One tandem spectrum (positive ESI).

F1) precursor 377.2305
[{52.996, 5} {92.948, 6} {196.070, 6} {289.178, 29}[C16H26NaO3+ (C4H8O2 lost)] {377.231, 100}[C20H34NaO5+ precursor]]
Assignment: The ion is C20H34NaO5+. tR 49 s.
Ranked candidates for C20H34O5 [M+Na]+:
[4-(4-butanoyloxycyclohexyl)oxycyclohexyl] butanoate, CCCC(=O)OC1CCC(OC2CCC(OC(=O)CCC)CC2)CC1 20%
none of these 80%

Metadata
Species: Cyanobacteria
MS platform: Q Exactive
Sample: method: Q Exactive positive, data-dependent top 4
Project: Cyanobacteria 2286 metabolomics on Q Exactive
Tags: Cyanobacteria
